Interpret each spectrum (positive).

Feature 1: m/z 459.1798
**Big peaks [30-100%]** 126.022 [C2H8NO3S+], 316.154
**Mid-size peaks [10-30%]** 163.151, 270.204 [C15H28NO3+], 288.159, 317.161, 334.166 [C15H28NO5S+]
**Small peaks [0-10%]** 95.086 [C7H11+], 107.086 [C8H11+], 121.106, 123.121, 125.988, 163.121, 173.131 [C13H17+], 180.173 [C12H22N+], 181.157 [C12H21O+], 191.144 [C13H19O+], 209.153 [C13H21O2+], 222.083, 226.163 [C13H24NS+], 226.186, 252.197 [C15H26NO2+], 253.196 [C16H29S+], 260.124, 306.171 [C14H28NO4S+], 336.165
Assignment: C17H35N2O8S2+; most likely C17H34N2O8S2 as [M+H]+. No structure assigned. Retention time: 3.2 min.
Ranked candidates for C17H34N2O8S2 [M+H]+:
  O=C(CCCCCCCCCCCC(=O)NCCS(=O)(=O)O)NCCS(=O)(=O)O (in silico): 20%
  something else: 80%

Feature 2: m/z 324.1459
**Big peaks [30-100%]** 126.022 [C2H8NO3S+]
**Mid-size peaks [10-30%]** 107.084 [C8H11+], 135.119, 153.127 [C10H17O+], 278.139 [C12H24NO4S+ (loss of CH2O2)]
**Small peaks [0-10%]** 95.086 [C7H11+], 108.011 [C2H6NO2S+], 111.082 [C7H11O+], 260.131 [C12H22NO3S+ (loss of CH2O2 + H2O)], 278.102
Assignment: C13H26NO6S+; most likely C13H25NO6S as [M+H]+. No structure assigned. Retention time: 3.3 min.
Ranked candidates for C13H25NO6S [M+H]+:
  O=C(O)CCCCCCCCCC(=O)NCCS(=O)(=O)O (in silico): 18%
  something else: 82%

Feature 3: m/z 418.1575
**Big peaks [30-100%]** 400.147 [C21H20F2N3O3+ (loss of H2O)], 418.156 [C21H22F2N3O4+ (precursor)]
**Mid-size peaks [10-30%]** 334.097, 382.138 [C21H18F2N3O2+ (loss of 2 H2O)], 401.146, 402.141
**Small peaks [0-10%]** 220.058, 220.103, 226.074, 234.083 [C12H10F2N3+], 281.157, 299.031, 383.127, 400.052
Assignment: Formula only (level 4): ion C21H22F2N3O4+; adduct uncertain. Retention time: 3.5 min.

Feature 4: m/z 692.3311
**Big peaks [30-100%]** 337.250 [C24H33O+], 462.265
**Mid-size peaks [10-30%]** 319.240 [C24H31+], 463.270, 480.276
**Small peaks [0-10%]** 126.020, 208.063, 209.132 [C16H17+], 227.143 [C16H19O+], 320.241, 338.254, 464.266
Assignment: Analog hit: Cholic acid glucuronide | CC(CCC(=O)O)C1CCC2C3C(O)CC4CC(OC5OC(C(=O)O)C(O)C(O)C5O)CCC4(C)C3CC(O)C12C | [M+H]+ | delta +107.0041 | +C2H5NO2S. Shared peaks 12, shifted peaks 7. Ion C32H54NO13S+, neutral C32H53NO13S. Suggests taurine added as an amide. The formula is firmer than the structure. Retention time: 4.0 min.

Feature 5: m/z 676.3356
**Big peaks [30-100%]** 464.280
**Mid-size peaks [10-30%]** 201.163 [C15H21+], 339.266 [C24H35O+], 465.284
**Small peaks [0-10%]** 126.022, 161.133 [C12H17+], 175.148 [C13H19+], 208.064, 215.179 [C16H23+], 302.141, 321.256 [C24H33+], 466.281
Assignment: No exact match. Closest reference: 23-carboxy-7-hydroxy-24-norcholan-3-yl b-D-glucopyranosiduronic acid, CC(CCC(=O)O)C1CCC2C3C(O)CC4CC(OC5OC(C(=O)O)C(O)C(O)C5O)CCC4(C)C3CCC12C ([M+H]+ 569.3320), shifted by +107.0041 (+C2H5NO2S). (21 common, 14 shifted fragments) That gives C32H53NO12S ([M+H]+). Most simply taurine added as an amide, position undetermined. The link is tentative. Retention time: 4.3 min.

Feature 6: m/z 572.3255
**Big peaks [30-100%]** 126.021 [C2H8NO3S+], 236.058 [C8H14NO5S+], 251.176, 319.240, 500.282 [C29H42NO4S+ (loss of H8O4)], 518.290 [C29H44NO5S+ (loss of 3 H2O)]
**Mid-size peaks [10-30%]** 209.132 [C16H17+], 252.180, 253.195 [C19H25+], 264.091 [C10H18NO5S+], 295.245 [C19H35S+], 320.249, 337.249, 347.274, 375.269, 393.279, 501.287, 502.282 [C25H44NO7S+ (loss of C4H6O)], 519.296, 520.307, 536.300 [C29H46NO6S+ (loss of 2 H2O)]
**Small peaks [0-10%]** 139.071, 145.104 [C8H17S+], 157.103, 159.118 [C12H15+], 169.100 [C13H13+], 171.115 [C13H15+], 185.132 [C14H17+], 199.151 [C12H23S+], 211.148 [C16H19+], 213.161, 227.174, 239.179 [C18H23+], 265.194 [C20H25+], 376.265, 394.275
Assignment: The ion is C29H50NO8S+. Class: Steroids and steroid derivatives. Retention time: 4.6 min.

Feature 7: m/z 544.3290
**Big peaks [30-100%]** 126.021 [C2H8NO3S+], 365.282 [C26H37O+], 490.297 [C28H44NO4S+ (loss of 3 H2O)], 491.301
**Mid-size peaks [10-30%]** 145.102 [C11H13+], 159.117 [C12H15+], 199.149 [C15H19+], 213.164 [C16H21+], 227.178 [C17H23+], 236.095 [C9H18NO4S+], 241.194 [C18H25+]
**Small peaks [0-10%]** 147.116 [C11H15+], 157.102 [C12H13+], 161.133 [C12H17+], 171.119 [C10H19S+], 173.131 [C13H17+], 185.131 [C14H17+], 187.146, 215.179 [C16H23+], 253.196, 255.180, 255.209 [C19H27+], 366.288, 380.185, 492.298
Assignment: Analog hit: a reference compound | CC(CCC(=O)NCCS(=O)(=O)O)C1C(O)CC2C3C(O)CC4CC(O)CCC4(C)C3CCC21C | [M+H]+ | delta +28.0313 | +C2H4. (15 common, 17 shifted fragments) Likely C28H49NO7S, observed as [M+H]+. The formula is firmer than the structure. Retention time: 4.7 min.

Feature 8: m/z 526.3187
**Big peaks [30-100%]** 126.022 [C2H8NO3S+], 145.103 [C8H17S+], 148.002, 159.120 [C9H19S+], 213.158, 365.279, 490.300 [C28H44NO4S+ (loss of 2 H2O)], 491.298
**Mid-size peaks [10-30%]** 133.101 [C10H13+], 150.002, 169.099, 171.117 [C13H15+], 173.128, 184.070, 185.130, 187.150 [C11H23S+], 199.146, 208.064 [C7H14NO4S+], 225.143, 227.178 [C17H23+], 229.204, 236.091 [C12H14NO4+], 239.184 [C15H27S+], 241.195 [C18H25+], 242.197, 253.197, 254.194 [C15H28NS+], 255.172 [C18H23O+], 255.207, 283.206 [C20H27O+], 302.138, 351.252 [C21H35O4+], 380.193, 487.267, 488.266, 492.280 [C27H42NO5S+ (loss of CH6O)]
Assignment: The ion is C28H48NO6S+. Retention time: 4.7 min.

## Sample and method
Source given for the study: animalia
Instrument: maXis
Preparation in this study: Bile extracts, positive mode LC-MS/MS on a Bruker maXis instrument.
Method: positive mode LC-MS/MS, maXis
Material: bile
Dataset: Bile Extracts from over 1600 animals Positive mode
